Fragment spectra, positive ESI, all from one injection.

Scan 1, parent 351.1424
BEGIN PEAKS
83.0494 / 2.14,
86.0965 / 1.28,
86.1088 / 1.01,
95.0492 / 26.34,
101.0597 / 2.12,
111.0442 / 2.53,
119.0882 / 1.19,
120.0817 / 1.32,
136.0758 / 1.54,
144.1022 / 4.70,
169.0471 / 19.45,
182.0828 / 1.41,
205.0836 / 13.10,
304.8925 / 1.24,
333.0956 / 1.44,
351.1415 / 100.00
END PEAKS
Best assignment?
Ion C16H24NaO7+, likely [M+Na]+ of C16H24O7; structure open. It comes off at 8.2 min.
Fragment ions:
  m/z 83.0494 C5H7O+
  m/z 95.0492 C6H7O+
  m/z 101.0597 C5H9O2+
  m/z 111.0442 C6H7O2+
  m/z 169.0471 C6H10NaO4+ (loss of C10H14O3)
  m/z 205.0836 C10H14NaO3+ (loss of C6H10O4)
  m/z 351.1415 C16H24NaO7+ (precursor)

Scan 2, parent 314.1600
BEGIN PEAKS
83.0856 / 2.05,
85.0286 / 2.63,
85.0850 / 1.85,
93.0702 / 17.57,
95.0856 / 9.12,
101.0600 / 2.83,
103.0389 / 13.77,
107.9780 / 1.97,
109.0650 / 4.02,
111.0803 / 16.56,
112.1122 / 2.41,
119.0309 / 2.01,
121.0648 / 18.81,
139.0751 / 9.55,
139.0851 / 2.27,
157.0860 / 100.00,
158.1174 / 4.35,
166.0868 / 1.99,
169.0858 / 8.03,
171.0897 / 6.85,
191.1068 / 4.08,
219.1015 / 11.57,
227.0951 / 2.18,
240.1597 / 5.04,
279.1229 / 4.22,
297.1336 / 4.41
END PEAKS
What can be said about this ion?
The ion is C15H24NO6+. It comes off at 8.2 min.
Fragment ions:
  m/z 93.0702 C7H9+
  m/z 95.0856 C7H11+
  m/z 103.0389 C4H7O3+
  m/z 109.0650 C7H9O+
  m/z 111.0803 C7H11O+
  m/z 121.0648 C8H9O+ (loss of C7H15NO5)
  m/z 139.0751 C8H11O2+ (loss of C7H13NO4)
  m/z 157.0860 C8H13O3+ (loss of C7H11NO3)
  m/z 158.1174 C8H16NO2+ (loss of C7H8O4)
  m/z 169.0858 C9H13O3+ (loss of C6H11NO3)
  m/z 191.1068 C12H15O2+ (loss of C3H9NO4)
  m/z 219.1015 C13H15O3+ (loss of C2H9NO3)
  m/z 240.1597 C13H22NO3+ (loss of C2H2O3)
  m/z 279.1229 C15H19O5+ (loss of H2O + NH3)
  m/z 297.1336 C15H21O6+ (loss of NH3)

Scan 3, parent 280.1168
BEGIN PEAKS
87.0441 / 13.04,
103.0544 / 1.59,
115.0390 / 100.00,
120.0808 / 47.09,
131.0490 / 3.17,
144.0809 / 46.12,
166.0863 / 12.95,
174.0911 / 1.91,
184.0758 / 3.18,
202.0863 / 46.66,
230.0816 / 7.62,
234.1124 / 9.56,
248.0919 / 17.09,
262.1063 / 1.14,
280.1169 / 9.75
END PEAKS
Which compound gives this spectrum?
Ion C14H18NO5+, likely [M+H]+ of C14H17NO5; structure open. Likely class: Carboxylic acids and derivatives. It comes off at 8.2 min.
Candidates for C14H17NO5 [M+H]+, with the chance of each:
  0.19 2-[(4-methoxy-4-oxobutanoyl)amino]-3-phenylpropanoic acid, COC(=O)CCC(=O)NC(Cc1ccccc1)C(=O)O (in silico)
  0.81 not listed
Fragment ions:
  m/z 87.0441 C4H7O2+ (loss of C10H11NO3)
  m/z 115.0390 C5H7O3+ (loss of C9H11NO2)
  m/z 120.0808 C8H10N+ (loss of C6H8O5)
  m/z 144.0809 C10H10N+ (loss of C4H8O5)
  m/z 166.0863 C9H12NO2+ (loss of C5H6O3)
  m/z 202.0863 C12H12NO2+ (loss of C2H6O3)
  m/z 230.0816 C13H12NO3+ (loss of CH6O2)
  m/z 234.1124 C13H16NO3+ (loss of CH2O2)
  m/z 248.0919 C13H14NO4+ (loss of CH4O)
  m/z 280.1169 C14H18NO5+ (precursor)

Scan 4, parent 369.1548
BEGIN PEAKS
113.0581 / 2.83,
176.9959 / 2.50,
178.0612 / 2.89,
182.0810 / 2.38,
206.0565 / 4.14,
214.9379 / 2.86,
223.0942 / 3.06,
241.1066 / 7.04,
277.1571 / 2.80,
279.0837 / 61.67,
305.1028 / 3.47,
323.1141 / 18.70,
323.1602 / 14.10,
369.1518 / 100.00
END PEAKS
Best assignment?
No confident match or formula. It comes off at 8.2 min.

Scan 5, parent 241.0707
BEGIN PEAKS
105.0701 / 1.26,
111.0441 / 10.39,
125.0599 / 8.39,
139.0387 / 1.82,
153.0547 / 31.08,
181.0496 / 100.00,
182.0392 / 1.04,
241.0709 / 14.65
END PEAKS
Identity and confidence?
Ion C11H13O6+, likely [M+H]+ of C11H12O6; structure open. It comes off at 8.2 min.
Fragment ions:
  m/z 111.0441 C6H7O2+ (loss of C5H6O4)
  m/z 125.0599 C7H9O2+ (loss of C4H4O4)
  m/z 153.0547 C8H9O3+ (loss of C3H4O3)
  m/z 181.0496 C9H9O4+ (loss of C2H4O2)
  m/z 241.0709 C11H13O6+ (precursor)

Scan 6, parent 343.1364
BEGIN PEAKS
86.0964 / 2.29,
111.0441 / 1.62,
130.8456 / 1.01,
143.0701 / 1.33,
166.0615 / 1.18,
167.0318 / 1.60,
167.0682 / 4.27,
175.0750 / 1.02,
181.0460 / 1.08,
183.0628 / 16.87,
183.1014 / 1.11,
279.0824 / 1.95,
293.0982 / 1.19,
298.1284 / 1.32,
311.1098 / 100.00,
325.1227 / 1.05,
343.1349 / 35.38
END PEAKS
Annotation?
Ion C14H24NaO8+, likely [M+Na]+ of C14H24O8; structure open. It comes off at 8.3 min.
Fragment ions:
  m/z 167.0682 C7H12NaO3+ (loss of C7H12O5)
  m/z 183.0628 C7H12NaO4+ (loss of C7H12O4)
  m/z 311.1098 C13H20NaO7+ (loss of CH4O)
  m/z 343.1349 C14H24NaO8+ (precursor)

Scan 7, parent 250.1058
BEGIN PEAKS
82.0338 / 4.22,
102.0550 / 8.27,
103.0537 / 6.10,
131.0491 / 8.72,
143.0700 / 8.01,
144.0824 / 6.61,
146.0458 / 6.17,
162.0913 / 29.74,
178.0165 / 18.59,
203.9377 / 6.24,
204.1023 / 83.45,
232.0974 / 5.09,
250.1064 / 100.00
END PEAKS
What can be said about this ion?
The ion is C13H16NO4+. It comes off at 8.3 min.
Fragment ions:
  m/z 102.0550 C4H8NO2+ (loss of C9H8O2)
  m/z 103.0537 C8H7+ (loss of C5H9NO4)
  m/z 131.0491 C9H7O+ (loss of C4H9NO3)
  m/z 143.0700 C7H11O3+ (loss of C6H5NO)
  m/z 162.0913 C10H12NO+ (loss of C3H4O3)
  m/z 204.1023 C12H14NO2+ (loss of CH2O2)
  m/z 232.0974 C13H14NO3+ (loss of H2O)
  m/z 250.1064 C13H16NO4+ (precursor)

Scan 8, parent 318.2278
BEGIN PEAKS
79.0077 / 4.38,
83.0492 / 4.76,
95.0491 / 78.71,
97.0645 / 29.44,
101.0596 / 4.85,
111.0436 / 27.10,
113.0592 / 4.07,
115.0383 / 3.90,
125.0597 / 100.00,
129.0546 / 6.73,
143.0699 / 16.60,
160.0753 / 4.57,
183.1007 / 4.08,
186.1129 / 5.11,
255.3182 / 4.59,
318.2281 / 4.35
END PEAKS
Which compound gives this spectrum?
C16H32NO5+ fits the precursor and fragments; [M+H]+ of C16H31NO5. Structure not assigned. It comes off at 8.3 min.
Fragment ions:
  m/z 83.0492 C5H7O+
  m/z 95.0491 C6H7O+
  m/z 97.0645 C6H9O+
  m/z 101.0596 C5H9O2+
  m/z 111.0436 C6H7O2+
  m/z 113.0592 C6H9O2+
  m/z 125.0597 C7H9O2+ (loss of C9H23NO3)
  m/z 129.0546 C6H9O3+ (loss of C10H23NO2)
  m/z 143.0699 C7H11O3+ (loss of C9H21NO2)
  m/z 160.0753 C10H10NO+ (loss of C6H22O4)
  m/z 186.1129 C9H16NO3+ (loss of C7H16O2)
  m/z 318.2281 C16H32NO5+ (precursor)

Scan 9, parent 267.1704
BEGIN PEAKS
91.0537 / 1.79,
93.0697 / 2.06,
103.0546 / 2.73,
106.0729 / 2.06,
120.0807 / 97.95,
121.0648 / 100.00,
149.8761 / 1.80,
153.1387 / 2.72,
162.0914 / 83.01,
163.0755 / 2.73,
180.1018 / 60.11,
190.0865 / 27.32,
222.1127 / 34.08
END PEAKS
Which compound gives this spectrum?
The ion is C14H23N2O3+. Likely class: Carboxylic acids and derivatives. It comes off at 8.3 min.
Fragment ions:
  m/z 120.0807 C8H10N+ (loss of C6H13NO3)
  m/z 121.0648 C8H9O+ (loss of C6H14N2O2)
  m/z 162.0914 C10H12NO+ (loss of C4H11NO2)
  m/z 180.1018 C10H14NO2+ (loss of C4H9NO)
  m/z 190.0865 C11H12NO2+ (loss of C3H11NO)
  m/z 222.1127 C12H16NO3+ (loss of C2H7N)

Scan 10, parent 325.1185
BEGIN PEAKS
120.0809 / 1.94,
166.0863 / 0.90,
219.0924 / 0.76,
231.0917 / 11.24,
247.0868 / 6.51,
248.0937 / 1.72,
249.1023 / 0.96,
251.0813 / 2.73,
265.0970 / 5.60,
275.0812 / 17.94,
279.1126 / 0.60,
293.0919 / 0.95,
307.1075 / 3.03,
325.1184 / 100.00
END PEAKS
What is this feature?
Ion C18H17N2O4+, likely [M+H]+ of C18H16N2O4; structure open. It comes off at 8.3 min.
Fragment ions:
  m/z 120.0809 C8H10N+
  m/z 166.0863 C9H12NO2+ (loss of C9H5NO2)
  m/z 219.0924 C15H11N2+ (loss of C3H6O4)
  m/z 231.0917 C16H11N2+ (loss of C2H6O4)
  m/z 247.0868 C16H11N2O+ (loss of C2H6O3)
  m/z 249.1023 C16H13N2O+ (loss of C2H4O3)
  m/z 251.0813 C15H11N2O2+ (loss of C3H6O2)
  m/z 265.0970 C16H13N2O2+ (loss of C2H4O2)
  m/z 275.0812 C17H11N2O2+ (loss of CH6O2)
  m/z 293.0919 C17H13N2O3+ (loss of CH4O)
  m/z 307.1075 C18H15N2O3+ (loss of H2O)
  m/z 325.1184 C18H17N2O4+ (precursor)

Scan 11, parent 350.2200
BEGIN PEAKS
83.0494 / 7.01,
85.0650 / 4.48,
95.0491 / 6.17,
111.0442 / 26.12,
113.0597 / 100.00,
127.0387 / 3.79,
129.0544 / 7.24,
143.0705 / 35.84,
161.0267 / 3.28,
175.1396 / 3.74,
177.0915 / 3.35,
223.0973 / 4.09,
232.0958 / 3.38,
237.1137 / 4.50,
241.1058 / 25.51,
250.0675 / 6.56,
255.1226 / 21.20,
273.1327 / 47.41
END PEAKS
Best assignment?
Ion C16H32NO7+, likely [M+NH4]+ of C16H28O7; structure open. It comes off at 8.4 min.
Fragment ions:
  m/z 83.0494 C5H7O+
  m/z 85.0650 C5H9O+
  m/z 95.0491 C6H7O+
  m/z 111.0442 C6H7O2+
  m/z 113.0597 C6H9O2+
  m/z 129.0544 C6H9O3+
  m/z 143.0705 C7H11O3+
  m/z 255.1226 C13H19O5+ (loss of C3H13NO2)
  m/z 273.1327 C13H21O6+ (loss of C3H11NO)

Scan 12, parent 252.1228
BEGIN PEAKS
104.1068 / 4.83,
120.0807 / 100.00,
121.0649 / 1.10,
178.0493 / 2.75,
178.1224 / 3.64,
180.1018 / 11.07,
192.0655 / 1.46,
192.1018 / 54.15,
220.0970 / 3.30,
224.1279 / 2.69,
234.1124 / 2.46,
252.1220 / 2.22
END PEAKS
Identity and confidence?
Ion C13H18NO4+, likely [M+H]+ of C13H17NO4; structure open. Likely class: Carboxylic acids and derivatives. It comes off at 8.4 min.
Fragment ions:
  m/z 104.1068 C5H14NO+ (loss of C8H4O3)
  m/z 120.0807 C8H10N+ (loss of C5H8O4)
  m/z 180.1018 C10H14NO2+ (loss of C3H4O2)
  m/z 192.1018 C11H14NO2+ (loss of C2H4O2)
  m/z 252.1220 C13H18NO4+ (precursor)

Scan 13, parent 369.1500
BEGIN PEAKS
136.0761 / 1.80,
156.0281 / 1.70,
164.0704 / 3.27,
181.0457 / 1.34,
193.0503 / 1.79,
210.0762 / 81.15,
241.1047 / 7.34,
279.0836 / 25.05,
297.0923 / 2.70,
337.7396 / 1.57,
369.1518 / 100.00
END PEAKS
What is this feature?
No confident match or formula. It comes off at 8.4 min.

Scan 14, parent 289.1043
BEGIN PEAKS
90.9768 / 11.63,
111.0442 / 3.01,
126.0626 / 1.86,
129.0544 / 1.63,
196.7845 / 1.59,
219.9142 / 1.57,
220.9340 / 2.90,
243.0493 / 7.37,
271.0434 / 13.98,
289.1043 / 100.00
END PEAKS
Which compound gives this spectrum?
No annotation. It comes off at 8.4 min.

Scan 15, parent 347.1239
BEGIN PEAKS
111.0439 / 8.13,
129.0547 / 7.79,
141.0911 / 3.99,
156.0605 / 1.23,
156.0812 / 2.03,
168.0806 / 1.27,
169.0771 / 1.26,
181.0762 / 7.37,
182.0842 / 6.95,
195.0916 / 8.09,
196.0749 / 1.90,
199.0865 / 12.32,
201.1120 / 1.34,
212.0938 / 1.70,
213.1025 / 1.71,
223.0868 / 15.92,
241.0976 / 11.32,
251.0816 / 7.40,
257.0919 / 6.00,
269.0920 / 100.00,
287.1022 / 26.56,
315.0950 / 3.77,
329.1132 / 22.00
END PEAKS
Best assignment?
Ion C17H19N2O6+, likely [M+H]+ of C17H18N2O6; structure open. It comes off at 8.4 min.
Candidates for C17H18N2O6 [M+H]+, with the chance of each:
  0.12 COC(=O)C(O)C(O)c1cc2c([nH]c3ccccc32)c(C(O)CO)n1 (in silico)
  0.88 not listed
Fragment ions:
  m/z 111.0439 C6H7O2+
  m/z 129.0547 C6H9O3+
  m/z 181.0762 C12H9N2+ (loss of C5H10O6)
  m/z 195.0916 C13H11N2+ (loss of C4H8O6)
  m/z 199.0865 C12H11N2O+ (loss of C5H8O5)
  m/z 223.0868 C14H11N2O+ (loss of C3H8O5)
  m/z 241.0976 C14H13N2O2+ (loss of C3H6O4)
  m/z 251.0816 C15H11N2O2+ (loss of C2H8O4)
  m/z 257.0919 C14H13N2O3+ (loss of C3H6O3)
  m/z 269.0920 C15H13N2O3+ (loss of C2H6O3)
  m/z 287.1022 C15H15N2O4+ (loss of C2H4O2)
  m/z 329.1132 C17H17N2O5+ (loss of H2O)

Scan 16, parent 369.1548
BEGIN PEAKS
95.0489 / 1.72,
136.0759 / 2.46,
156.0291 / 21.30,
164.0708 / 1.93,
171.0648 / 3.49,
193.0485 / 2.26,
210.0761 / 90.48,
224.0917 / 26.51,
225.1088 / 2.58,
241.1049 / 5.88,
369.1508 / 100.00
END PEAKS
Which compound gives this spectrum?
Not annotated. It comes off at 8.5 min.

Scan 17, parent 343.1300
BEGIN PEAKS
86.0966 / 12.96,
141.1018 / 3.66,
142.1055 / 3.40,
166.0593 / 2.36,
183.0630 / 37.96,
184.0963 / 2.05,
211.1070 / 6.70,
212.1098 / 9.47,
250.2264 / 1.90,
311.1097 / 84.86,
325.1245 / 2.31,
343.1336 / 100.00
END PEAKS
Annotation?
No annotation. It comes off at 8.5 min.

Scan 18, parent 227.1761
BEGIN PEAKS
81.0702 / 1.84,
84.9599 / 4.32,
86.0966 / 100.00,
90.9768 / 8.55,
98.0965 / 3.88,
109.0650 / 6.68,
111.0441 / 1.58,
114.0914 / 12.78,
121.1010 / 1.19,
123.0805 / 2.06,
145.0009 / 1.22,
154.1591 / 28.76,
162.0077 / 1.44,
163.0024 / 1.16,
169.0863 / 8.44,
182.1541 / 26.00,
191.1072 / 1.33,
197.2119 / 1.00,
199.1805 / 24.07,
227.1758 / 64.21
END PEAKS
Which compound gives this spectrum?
Ion C12H23N2O2+, likely [M+H]+ of C12H22N2O2; structure open. Likely class: Carboxylic acids and derivatives. It comes off at 8.5 min.
Candidates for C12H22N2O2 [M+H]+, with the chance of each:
  0.51 Cyclo(L-leucyl-leucyl), CC(C)CC1NC(=O)C(CC(C)C)NC1=O
  0.04 Cyclo-(Leu-Ile), CCC(C)C1N=C(O)C(CC(C)C)N=C1O
  0.45 not listed
Fragment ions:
  m/z 86.0966 C5H12N+ (loss of C7H11NO2)
  m/z 109.0650 C7H9O+ (loss of C5H14N2O)
  m/z 114.0914 C6H12NO+ (loss of C6H11NO)
  m/z 154.1591 C10H20N+ (loss of C2H3NO2)
  m/z 182.1541 C11H20NO+ (loss of CH3NO)
  m/z 199.1805 C11H23N2O+ (loss of CO)
  m/z 227.1758 C12H23N2O2+ (precursor)

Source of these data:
Source: Serratia plymuthica
MS platform: Q-Exactive
Preparation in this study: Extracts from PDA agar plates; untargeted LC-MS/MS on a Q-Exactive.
Sample: treatment: monoculture; medium: PDA agar
Title: Fusarium - Serratia Interaction
Repository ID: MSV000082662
